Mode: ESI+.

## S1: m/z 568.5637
95.0855  3.4% <C7H11+>,
109.1011  2.3% <C8H13+>,
266.2840  22.6% <C18H36N+>,
284.2945  64.6% <C18H38NO+>,
302.3051  10.1% <C18H40NO2+>,
532.5446  7.4% <C36H70NO+>,
550.5547  100.0% <C36H72NO2+>
ID: Lipid Cer 36:0;O2 (C36H73NO3, [M+H]+), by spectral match. (ceramide). Eluted at 59.5 min.

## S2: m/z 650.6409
95.0854  4.0% <C7H11+>,
109.1010  2.8%,
266.2838  20.8% <C18H36N+>,
284.2943  42.5% <C18H38NO+>,
302.3048  9.0% <C18H40NO2+>,
349.3458  2.4%,
366.3718  3.9%,
614.6223  6.1% <C42H80NO+>,
632.6323  100.0% <C42H82NO2+>,
650.6396  7.6% <precursor>
ID: Ion C42H84NO3+, likely [M+H]+ of C42H83NO3; structure open. Likely class: Sphingolipids. Confidence 1.00. Eluted at 61.8 min.

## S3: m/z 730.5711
95.0854  3.9%,
97.1010  2.7%,
109.1009  2.4%,
121.1009  3.2%,
135.1165  3.3%,
265.2519  3.3%,
294.3148  6.8% <C20H40N+>,
339.2886  100.0% <C21H39O3+>,
367.3200  15.1% <C23H43O3+>,
392.2917  16.3% <C20H43NO4P+>
ID: The ion is C41H81NO7P+. Likely class: Glycerophospholipids. Confidence 0.99. Eluted at 60.6 min.

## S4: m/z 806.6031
91.0541  12.7% <C7H7+>,
93.0697  13.8% <C7H9+>,
95.0854  16.0% <C7H11+>,
121.1008  15.1% <C9H13+>,
131.0853  13.0% <C10H11+>,
133.1010  12.2% <C10H13+>,
184.0729  74.7% <C5H15NO4P+>,
294.3148  25.6% <C20H40N+>,
392.2917  40.3% <C20H43NO4P+>,
415.3197  100.0% <C27H43O3+>
ID: The ion is C47H85NO7P+. Likely class: Glycerophospholipids. Confidence 0.99. Eluted at 60.5 min.

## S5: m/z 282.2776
95.0855  10.3% <C7H11+>,
97.1011  14.2% <C7H13+>,
109.1011  7.3% <C8H13+>,
114.0912  7.6% <C6H12NO+>,
121.1010  8.5% <C9H13+>,
135.1167  10.0% <C10H15+>,
247.2417  9.2% <C18H31+>,
252.2682  10.2% <C17H34N+>,
264.2682  12.2% <C18H34N+>,
282.2788  100.0% <precursor>
ID: The ion is C18H36NO+. Confidence 1.00. Eluted at 58.5 min.

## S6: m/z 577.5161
95.0854  58.5% <C7H11+>,
97.1010  26.9% <C7H13+>,
109.1010  40.3% <C8H13+>,
111.1167  11.1% <C8H15+>,
121.1010  17.6% <C9H13+>,
123.1166  20.9% <C9H15+>,
135.1166  18.5% <C10H15+>,
239.2365  15.2% <C16H31O+>,
265.2520  23.1% <C18H33O+>,
577.5184  100.0% <precursor>
ID: The ion is C37H69O4+. Likely class: Glycerolipids. Confidence 1.00. Eluted at 61.0 min.

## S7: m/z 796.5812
91.0541  9.0% <C7H7+>,
95.0854  15.7% <C7H11+>,
109.1010  12.3% <C8H13+>,
119.0851  10.5% <C9H11+>,
146.9813  8.9%,
184.0727  25.9% <C5H15NO4P+>,
203.1795  12.2% <C15H23+>,
264.2678  7.8% <C18H34N+>,
369.3355  27.3% <C23H45O3+>,
655.5643  100.0% <C43H75O4+>
ID: The ion is C45H83NO8P+. Likely class: Glycerophospholipids. Confidence 1.00. Eluted at 58.9 min.

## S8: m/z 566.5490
282.2787  100.0% <C18H36NO+>,
283.2627  4.3% <C18H35O2+>,
300.2893  28.4% <C18H38NO2+>,
310.3099  95.0% <C20H40NO+>,
311.2932  3.8%,
328.3204  25.7% <C20H42NO2+>
ID: Ion C36H72NO3+, likely [M+H]+ of C36H71NO3; structure open. Likely class: Fatty Acyls. Confidence 0.99. Eluted at 61.4 min.
Candidates for C36H71NO3 [M+H]+, with the chance of each: N-hexadecanoyl-N-(2-hydroxyethyl)octadecanamide, CCCCCCCCCCCCCCCCCC(=O)N(CCO)C(=O)CCCCCCCCCCCCCCC, p=6%; CCCCCCCCCCCCCCCCCC(=O)NCCOC(=O)CCCCCCCCCCCCCCC (in silico), p=3%; CCCCCCCCCCCCCCCCCC(=O)OCCNC(=O)CCCCCCCCCCCCCCC (in silico), p=3%; not listed, p=88%

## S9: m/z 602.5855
250.2523  11.8% <C17H32N+>,
262.2524  100.0% <C18H32N+>,
264.2679  4.2% <C18H34N+>,
280.2628  18.4% <C18H34NO+>,
340.3567  2.3%
ID: The ion is C40H76NO2+. Likely class: Fatty Acyls. Confidence 1.00. Eluted at 62.1 min.

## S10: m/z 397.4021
95.0854  38.3% <C7H11+>,
97.1010  51.2% <C7H13+>,
103.0752  74.0% <C5H11O2+>,
117.0908  33.5% <C6H13O2+>,
121.1009  31.9% <C9H13+>,
125.0958  31.1% <C8H13O+>,
135.1165  34.5% <C10H15+>,
139.1114  35.6% <C9H15O+>,
149.1322  33.7% <C11H17+>,
397.4031  100.0% <precursor>
ID: Tentative composition C26H53O2+. Likely class: Fatty Acyls. Confidence 0.85. Eluted at 61.0 min.

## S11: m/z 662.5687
95.0849  15.5% <C7H11+>,
119.0855  7.3% <C9H11+>,
157.8481  7.0%,
175.1484  7.6% <C13H19+>,
185.1319  7.3% <C14H17+>,
203.1790  10.2% <C15H23+>,
269.2245  10.8%,
305.2947  6.8%,
341.3032  100.0% <C21H41O3+>,
491.0837  6.9%
ID: Ion C41H76NO5+, likely [M+NH4]+ of C41H72O5; structure open. Likely class: Glycerolipids. Confidence 1.00. Eluted at 61.8 min.

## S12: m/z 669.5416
95.0853  11.2% <C7H11+>,
213.1631  13.6% <C16H21+>,
227.1786  15.2% <C17H23+>,
269.2257  17.8% <C20H29+>,
283.2417  12.7% <C21H31+>,
293.2253  41.4% <C22H29+>,
311.2361  100.0% <C22H31O+>,
341.3038  66.4% <C21H41O3+>,
385.2726  9.8% <C25H37O3+>,
669.5433  88.4% <precursor>
ID: [M+H]+ of DG 18:0_22:6, C43H72O5; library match, given at the level the spectrum supports. (diacylglycerol). Eluted at 60.9 min.

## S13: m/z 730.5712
364.2612  100.0% <C18H39NO4P+>,
367.3215  27.9% <C23H43O3+>,
392.2964  8.3%,
418.3290  8.0%,
712.6309  16.4%
ID: The ion is C41H81NO7P+. Likely class: Glycerophospholipids. Confidence 0.94. Eluted at 59.6 min.

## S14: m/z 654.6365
95.0854  6.3% <C7H11+>,
97.1011  3.7%,
109.1010  5.1% <C8H13+>,
254.2837  4.8% <C17H36N+>,
266.2838  44.1% <C18H36N+>,
284.2944  55.4% <C18H38NO+>,
352.3572  3.6%,
370.3670  12.9% <C23H48NO2+>,
618.6172  13.5% <C41H80NO2+>,
636.6281  100.0% <C41H82NO3+>
ID: Ion C41H84NO4+, likely [M+H]+ of C41H83NO4; structure open. Likely class: Sphingolipids. Confidence 1.00. Eluted at 62.4 min.

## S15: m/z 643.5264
95.0855  44.4% <C7H11+>,
119.0854  30.9% <C9H11+>,
121.1010  41.7% <C9H13+>,
133.1010  36.3% <C10H13+>,
175.1478  29.7% <C13H19+>,
189.1633  40.3% <C14H21+>,
203.1790  61.3% <C15H23+>,
269.2260  69.2% <C20H29+>,
287.2365  100.0% <C20H31O+>,
339.2889  47.0% <C21H39O3+>
ID: Ion C41H71O5+, likely [M+H]+ of C41H70O5; structure open. Likely class: Glycerolipids. Confidence 0.99. Eluted at 58.8 min.

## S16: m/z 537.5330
95.0854  21.2% <C7H11+>,
97.1008  7.4% <C7H13+>,
109.1010  16.1% <C8H13+>,
123.1165  9.9% <C9H15+>,
228.2315  100.0% <C14H30NO+>,
247.2421  7.5% <C18H31+>,
265.2522  11.2% <C18H33O+>,
281.2942  12.0% <C18H37N2+>,
282.2785  87.1% <C18H36NO+>,
299.3056  14.1% <C18H39N2O+>
ID: Ion C34H69N2O2+, likely [M+H]+ of C34H68N2O2; structure open. Likely class: Fatty Acyls. Confidence 0.96. Eluted at 59.4 min.

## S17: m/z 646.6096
95.0854  3.7%,
109.1010  3.1%,
121.1009  3.1%,
135.1165  2.5%,
252.2679  27.5% <C17H34N+>,
264.2680  100.0% <C18H34N+>,
282.2785  25.3% <C18H36NO+>,
628.6015  6.5% <C42H78NO2+>,
646.6126  3.9% <precursor>
ID: [M+H]+ of Cer 18:1;O2/24:2, C42H79NO3 (rule-based lipid annotation). Eluted at 60.1 min.

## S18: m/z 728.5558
95.0854  6.4% <C7H11+>,
109.1011  5.2% <C8H13+>,
121.1010  4.9% <C9H13+>,
135.1166  4.4% <C10H15+>,
292.2995  7.9% <C20H38N+>,
337.2732  20.2% <C21H37O3+>,
339.2888  100.0% <C21H39O3+>,
365.3043  12.5% <C23H41O3+>,
390.2758  16.6% <C20H41NO4P+>,
392.2919  4.1% <C20H43NO4P+>
ID: Ion C41H79NO7P+, likely [M+H]+ of C41H78NO7P; structure open. Likely class: Glycerophospholipids. Confidence 1.00. Eluted at 58.7 min.

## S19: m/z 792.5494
91.0541  12.1% <C7H7+>,
93.0696  13.4% <C7H9+>,
95.0853  18.6% <C7H11+>,
109.1011  10.5% <C8H13+>,
119.0855  11.9% <C9H11+>,
131.0849  13.8% <C10H11+>,
184.0728  100.0% <C5H15NO4P+>,
185.0762  11.7%,
341.3033  15.7% <C21H41O3+>,
651.5320  96.5%
ID: The ion is C45H79NO8P+. Likely class: Glycerophospholipids. Confidence 1.00. Eluted at 59.2 min.

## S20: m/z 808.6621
95.0853  2.3%,
252.2678  19.0% <C17H34N+>,
264.2678  100.0% <C18H34N+>,
266.2836  2.8%,
282.2784  10.8% <C18H36NO+>,
616.6006  3.4%,
628.6014  12.1% <C42H78NO2+>,
630.6165  5.2% <C42H80NO2+>,
646.6104  2.9%
ID: hexosylceramide; HexCer 18:1;O2/24:2; C48H89NO8; [M+H]+. Double-bond positions are not determined. Eluted at 60.2 min.

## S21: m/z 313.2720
95.0855  19.8% <C7H11+>,
97.1011  6.4% <C7H13+>,
103.0752  3.2% <C5H11O2+>,
109.1011  13.1% <C8H13+>,
111.1168  1.5% <C8H15+>,
123.1167  6.8% <C9H15+>,
137.1323  2.5% <C10H17+>,
239.2366  4.5% <C16H31O+>,
257.2470  16.0% <C16H33O2+>,
313.2732  100.0% <precursor>
ID: The ion is C19H37O3+. Likely class: Glycerolipids. Confidence 1.00. Eluted at 60.7 min.

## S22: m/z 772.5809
95.0852  10.8% <C7H11+>,
97.1011  6.0% <C7H13+>,
109.1009  9.9% <C8H13+>,
121.1002  4.7% <C9H13+>,
184.0731  17.0% <C5H15NO4P+>,
265.2524  8.9% <C18H33O+>,
293.2843  10.0% <C20H37O+>,
308.3308  7.3% <C21H42N+>,
605.5294  5.1% <C42H69O2+>,
631.5651  100.0% <C41H75O4+>
ID: The ion is C43H83NO8P+. Likely class: Glycerophospholipids. Confidence 1.00. Eluted at 58.4 min.

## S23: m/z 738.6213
252.2684  12.1% <C17H34N+>,
264.2684  100.0% <C18H34N+>,
280.2996  4.1% <C19H38N+>,
282.2790  11.3% <C18H36NO+>,
292.2997  35.0% <C20H38N+>,
310.3102  3.7%,
312.3260  2.7%,
558.5601  2.2%,
560.5765  4.3% <C38H74NO+>,
576.5711  3.3%
ID: Ion C44H84NO7+, likely [M+H-H2O]+ of C44H85NO8; structure open. Likely class: Sphingolipids. Confidence 0.97. Eluted at 58.2 min.

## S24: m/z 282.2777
95.0854  10.4% <C7H11+>,
97.1011  15.1% <C7H13+>,
109.1010  8.9% <C8H13+>,
111.1167  10.4% <C8H15+>,
114.0911  11.2% <C6H12NO+>,
135.1165  12.0% <C10H15+>,
149.1322  10.4% <C11H17+>,
247.2415  35.7% <C18H31+>,
265.2520  29.9% <C18H33O+>,
282.2786  100.0% <precursor>
ID: The ion is C18H36NO+. Likely class: Fatty Acyls. Confidence 1.00. Eluted at 59.4 min.

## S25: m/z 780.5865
91.0541  13.6% <C7H7+>,
93.0698  14.3% <C7H9+>,
95.0854  17.4% <C7H11+>,
119.0853  18.9% <C9H11+>,
121.1010  15.5% <C9H13+>,
203.1790  23.2% <C15H23+>,
322.3461  28.4% <C22H44N+>,
361.2727  100.0% <C23H37O3+>,
389.3045  52.4% <C25H41O3+>,
420.3225  40.7% <C22H47NO4P+>
ID: The ion is C45H83NO7P+. Likely class: Glycerophospholipids. Confidence 1.00. Eluted at 60.7 min.

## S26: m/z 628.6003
252.2680  12.9% <C17H34N+>,
253.2715  8.0%,
262.2527  40.8% <C18H32N+>,
263.2561  29.1%,
264.2682  100.0% <C18H34N+>,
265.2714  72.9%,
280.2629  9.3% <C18H34NO+>,
282.2787  21.3% <C18H36NO+>,
283.2820  16.8%,
611.5947  8.3%
ID: Level 3: Cer 42:3;O2 | C42H79NO3 | [M+H-H2O]+. Eluted at 62.0 min.

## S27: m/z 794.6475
164.0079  13.6%,
184.0729  11.0%,
252.2679  15.2% <C17H34N+>,
264.2681  100.0% <C18H34N+>,
282.2786  9.2% <C18H36NO+>,
602.5853  9.3% <C40H76NO2+>,
614.5854  34.5% <C41H76NO2+>,
616.6013  10.6% <C41H78NO2+>,
653.5455  16.5%,
735.5283  9.5%
ID: Level 3: HexCer 18:1;O2/23:2 | C47H87NO8 | [M+H]+. Eluted at 58.8 min.

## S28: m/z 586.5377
91.9431  9.5%,
105.9473  10.1%,
241.1485  9.6%,
266.8728  13.7%,
313.2724  100.0% <C19H37O3+>,
349.0410  10.7%,
365.1854  9.4%,
459.3478  10.2%,
486.2082  9.3%,
551.5031  14.9% <C35H67O4+>
ID: diacylglycerol; DG 16:0_16:0; C35H68O5; [M+NH4]+. Eluted at 60.6 min.

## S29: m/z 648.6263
95.0854  2.6%,
109.1010  2.2%,
121.1009  3.1%,
135.1166  2.4%,
252.2680  28.1% <C17H34N+>,
264.2680  100.0% <C18H34N+>,
282.2786  25.2% <C18H36NO+>,
292.2993  2.8%,
630.6166  6.9% <C42H80NO2+>,
648.6275  5.6% <precursor>
ID: Level 3: Cer 18:1;O2/24:1 | C42H81NO3 | [M+H]+. Eluted at 62.6 min.

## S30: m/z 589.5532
93.0698  41.0% <C7H9+>,
95.0854  90.3% <C7H11+>,
97.0646  52.8% <C6H9O+>,
97.1010  48.5% <C7H13+>,
109.1009  62.1% <C8H13+>,
121.1009  68.2% <C9H13+>,
135.1165  52.5% <C10H15+>,
279.2675  86.7% <C19H35O+>,
307.2989  100.0% <C21H39O+>,
589.5605  88.8% <precursor>
ID: Tentative composition C39H73O3+. Confidence 0.59. Eluted at 59.8 min.

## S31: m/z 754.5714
93.0698  4.0%,
95.0854  9.9% <C7H11+>,
107.0854  4.0%,
109.1011  5.6% <C8H13+>,
121.1011  5.2% <C9H13+>,
294.3150  8.8% <C20H40N+>,
363.2889  100.0% <C23H39O3+>,
364.2597  4.0% <C18H39NO4P+>,
391.3203  22.4% <C25H43O3+>,
392.2919  19.9% <C20H43NO4P+>
ID: The ion is C43H81NO7P+. Likely class: Glycerophospholipids. Confidence 1.00. Eluted at 58.8 min.

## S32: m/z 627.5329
95.0854  32.5% <C7H11+>,
105.0698  20.7% <C8H9+>,
109.1011  23.0% <C8H13+>,
119.0854  15.3% <C9H11+>,
131.0853  15.8% <C10H11+>,
133.1010  15.1% <C10H13+>,
269.2260  37.5% <C20H29+>,
287.2366  43.8% <C20H31O+>,
341.3043  70.0% <C21H41O3+>,
627.5339  100.0% <precursor>
ID: Ion C41H71O4+, likely [M+H-H2O]+ of C41H72O5; structure open. Likely class: Glycerolipids. Confidence 0.93. Eluted at 61.5 min.

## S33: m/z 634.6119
95.0855  3.1%,
109.1009  2.1%,
121.1010  3.2%,
135.1166  2.7%,
252.2681  28.3% <C17H34N+>,
264.2681  100.0% <C18H34N+>,
282.2786  24.1% <C18H36NO+>,
370.3666  2.3%,
616.6016  7.0% <C41H78NO2+>,
634.6129  5.0% <precursor>
ID: Cer 18:1;O2/23:1, C41H79NO3, [M+H]+; ceramide by its class-specific fragments. Double-bond positions are not determined. Eluted at 61.5 min.

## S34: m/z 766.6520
252.2686  13.8% <C17H34N+>,
264.2685  100.0% <C18H34N+>,
265.2719  11.0%,
282.2790  13.7% <C18H36NO+>,
340.3573  3.3%,
588.6079  3.3%,
604.6025  2.2%
ID: Ion C46H88NO7+, likely [M+H-H2O]+ of C46H89NO8; structure open. Likely class: Sphingolipids. Confidence 0.99. Eluted at 60.9 min.

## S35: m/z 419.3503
95.0854  10.2% <C7H11+>,
97.1008  3.7%,
107.0490  100.0% <C7H7O+>,
109.1010  9.1% <C8H13+>,
121.0647  5.2% <C8H9O+>,
121.1010  7.5% <C9H13+>,
123.1157  3.9%,
135.1159  6.0% <C10H15+>,
149.0228  21.4%,
401.3775  5.8%
ID: Ion C27H47O3+, likely [M+H]+ of C27H46O3; structure open. Confidence 0.98. Eluted at 62.0 min.
Candidates for C27H46O3 [M+H]+, with the chance of each: octadecyl 3-(4-hydroxyphenyl)propanoate, CCCCCCCCCCCCCCCCCCOC(=O)CCc1ccc(O)cc1, p=33%; 21-(4-hydroxyphenyl)henicosanoic acid, O=C(O)CCCCCCCCCCCCCCCCCCCCc1ccc(O)cc1, p=3%; 3-(4-octadecoxyphenyl)propanoic acid, CCCCCCCCCCCCCCCCCCOc1ccc(CCC(=O)O)cc1, p=3%; not listed, p=61%

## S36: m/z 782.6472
184.0728  2.4%,
252.2678  19.3% <C17H34N+>,
264.2679  100.0% <C18H34N+>,
282.2784  8.2% <C18H36NO+>,
356.3513  3.1%,
590.5851  3.3%,
602.5853  12.5% <C40H76NO2+>,
604.6008  5.1% <C40H78NO2+>,
620.5956  2.8%
ID: [M+H]+ of HexCer 18:1;O2/22:1, C46H87NO8 (rule-based lipid annotation). Eluted at 60.4 min.

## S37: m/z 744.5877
95.0856  6.8% <C7H11+>,
280.2996  7.1% <C19H38N+>,
339.2892  16.9% <C21H39O3+>,
353.3046  62.1% <C22H41O3+>,
355.3202  13.0% <C22H43O3+>,
367.3205  100.0% <C23H43O3+>,
378.2762  17.5% <C19H41NO4P+>,
381.3360  23.0% <C24H45O3+>,
392.2922  10.4% <C20H43NO4P+>,
603.5341  6.8% <C39H71O4+>
ID: Ion C42H83NO7P+, likely [M+H]+ of C42H82NO7P; structure open. Likely class: Glycerophospholipids. Confidence 0.99. Eluted at 61.2 min.

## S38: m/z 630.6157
252.2681  12.7% <C17H34N+>,
264.2681  100.0% <C18H34N+>,
282.2787  24.1% <C18H36NO+>,
612.6065  2.7%,
630.6170  4.7% <precursor>
ID: Cer 18:1;O2/24:1, C42H81NO3, [M+H-H2O]+; ceramide by its class-specific fragments. Double-bond positions are not determined. Eluted at 60.8 min.

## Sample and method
Organism or sample type: Mus musculus
Mass spectrometer: LTQ Orbitrap Velos
Study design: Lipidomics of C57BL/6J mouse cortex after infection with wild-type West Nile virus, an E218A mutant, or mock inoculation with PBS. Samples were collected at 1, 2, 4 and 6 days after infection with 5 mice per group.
Sample: extract: MPLEx chloroform/methanol, lipid phase; time: 4 days; treatment: West Nile virus E218A mutant; strain: C57BL/6J; material: brain cortex; method: LC-MS/MS lipidomics, positive mode, C18 150 mm
Title: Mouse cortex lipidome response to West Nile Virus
